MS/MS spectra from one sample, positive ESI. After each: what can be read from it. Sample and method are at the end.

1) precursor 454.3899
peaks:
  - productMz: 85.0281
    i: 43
    annotation: "C4H5O2+"
  - productMz: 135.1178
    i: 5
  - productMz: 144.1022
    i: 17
    annotation: "C7H14NO2+"
  - productMz: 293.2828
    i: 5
    annotation: "C20H37O+ loss of C7H15NO3"
  - productMz: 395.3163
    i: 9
    annotation: "C24H43O4+ loss of C3H9N"
  - productMz: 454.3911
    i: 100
    annotation: "C27H52NO4+ (precursor)"
-> Level 3: CAR 20:1 | C27H51NO4 | [M+H]+. Eluted at 8.2 min.

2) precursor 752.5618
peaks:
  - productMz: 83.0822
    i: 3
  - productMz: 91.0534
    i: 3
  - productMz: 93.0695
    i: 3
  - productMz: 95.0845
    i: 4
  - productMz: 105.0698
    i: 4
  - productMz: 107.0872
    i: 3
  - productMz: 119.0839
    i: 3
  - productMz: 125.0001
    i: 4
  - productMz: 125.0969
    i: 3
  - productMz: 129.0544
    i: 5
    annotation: "C6H9O3+"
  - productMz: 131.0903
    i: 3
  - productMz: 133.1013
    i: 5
    annotation: "C10H13+"
  - productMz: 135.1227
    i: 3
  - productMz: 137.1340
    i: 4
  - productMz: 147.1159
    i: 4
    annotation: "C11H15+"
  - productMz: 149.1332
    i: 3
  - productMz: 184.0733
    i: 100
    annotation: "C5H15NO4P+"
  - productMz: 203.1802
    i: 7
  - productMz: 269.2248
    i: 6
    annotation: "C20H29+"
  - productMz: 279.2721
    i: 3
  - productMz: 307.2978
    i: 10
    annotation: "C21H39O+"
  - productMz: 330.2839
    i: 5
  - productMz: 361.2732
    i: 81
    annotation: "C23H37O3+"
  - productMz: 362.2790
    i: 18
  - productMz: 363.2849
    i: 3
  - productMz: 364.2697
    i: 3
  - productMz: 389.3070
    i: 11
    annotation: "C28H39N+•"
  - productMz: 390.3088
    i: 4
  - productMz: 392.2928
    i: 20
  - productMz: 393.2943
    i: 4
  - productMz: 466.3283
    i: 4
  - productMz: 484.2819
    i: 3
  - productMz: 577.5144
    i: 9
    annotation: "C37H69O4+ loss of C6H10NO3P"
  - productMz: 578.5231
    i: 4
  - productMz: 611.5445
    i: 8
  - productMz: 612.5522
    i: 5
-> Ion formula C43H79NO7P+; adduct and structure open. Eluted at 8.6 min.

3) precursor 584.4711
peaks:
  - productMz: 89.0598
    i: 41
    annotation: "C4H9O2+"
  - productMz: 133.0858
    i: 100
    annotation: "C6H13O3+"
  - productMz: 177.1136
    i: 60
    annotation: "C11H15NO+•"
  - productMz: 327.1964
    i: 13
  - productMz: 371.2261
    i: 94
    annotation: "C16H35O9+"
  - productMz: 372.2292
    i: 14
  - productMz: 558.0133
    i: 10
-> Ion formula C30H66NO9+; adduct and structure open. Class: Organooxygen compounds. Eluted at 8.5 min.

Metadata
Source given for the study: food metagenome
Instrument: maXis
Material: new york strip
Project: GFOP - subsets - Qemistree
Keywords: food, global foodomics
MassIVE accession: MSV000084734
